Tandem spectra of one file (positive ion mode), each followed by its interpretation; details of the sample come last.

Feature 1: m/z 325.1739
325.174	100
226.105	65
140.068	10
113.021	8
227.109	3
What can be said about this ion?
C14H26N2NaO5+; most likely C14H26N2O5 as [M+Na]+. No structure assigned. Confidence 1.00. Retention 181 s.
Fragment ions: 325.174 C14H26N2NaO5+ (precursor); 226.105 C9H17NNaO4+ loss of C5H9NO; 140.068 C5H11NNaO2+; 113.021 C3H6NaO3+

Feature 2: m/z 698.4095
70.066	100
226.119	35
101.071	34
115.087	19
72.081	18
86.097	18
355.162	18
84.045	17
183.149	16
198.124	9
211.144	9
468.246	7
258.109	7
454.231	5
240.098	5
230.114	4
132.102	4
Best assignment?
C32H56N7O10+; most likely C32H55N7O10 as [M+H]+. No structure assigned. Class: Carboxylic acids and derivatives. Confidence 0.97. Retention 182 s.
Fragment ions: 468.246 C21H34N5O7+; 454.231 C20H32N5O7+; 355.162 C15H23N4O6+; 258.109 C10H16N3O5+; 240.098 C10H14N3O4+; 230.114 C9H16N3O4+; 226.119 C10H16N3O3+; 211.144 C11H19N2O2+; 198.124 C9H16N3O2+; 183.149 C10H19N2O+; 132.102 C6H14NO2+; 115.087 C5H11N2O+; 101.071 C4H9N2O+; 86.097 C5H12N+; 84.045 C4H6NO+; 72.081 C4H10N+; 70.066 C4H8N+

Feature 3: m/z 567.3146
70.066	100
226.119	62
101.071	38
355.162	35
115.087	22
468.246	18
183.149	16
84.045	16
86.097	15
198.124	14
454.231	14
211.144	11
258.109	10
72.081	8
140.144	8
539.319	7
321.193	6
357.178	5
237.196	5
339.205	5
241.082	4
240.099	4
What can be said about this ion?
C26H43N6O8+; most likely C26H42N6O8 as [M+H]+. No structure assigned. Class: Carboxylic acids and derivatives. Confidence 0.99. Retention 181 s.
Fragment ions: 539.319 C25H43N6O7+ loss of CO; 468.246 C21H34N5O7+ loss of C5H9NO; 454.231 C20H32N5O7+; 357.178 C15H25N4O6+; 355.162 C15H23N4O6+; 321.193 C16H25N4O3+; 258.109 C10H16N3O5+; 241.082 C10H13N2O5+; 240.099 C10H14N3O4+; 237.196 C14H25N2O+; 226.119 C10H16N3O3+; 211.144 C11H19N2O2+; 198.124 C9H16N3O2+; 183.149 C10H19N2O+; 140.144 C9H18N+; 115.087 C5H11N2O+; 101.071 C4H9N2O+; 86.097 C5H12N+; 84.045 C4H6NO+; 72.081 C4H10N+; 70.066 C4H8N+

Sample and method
Sample origin: Pseudomonas psychrophila
Instrument: Q Exactive
Preparation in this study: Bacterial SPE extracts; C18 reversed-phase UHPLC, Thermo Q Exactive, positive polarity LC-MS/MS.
Sample: method: C18 RP, positive, Q Exactive
Project: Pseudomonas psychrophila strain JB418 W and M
Tags: bacteria, cheese culture
MassIVE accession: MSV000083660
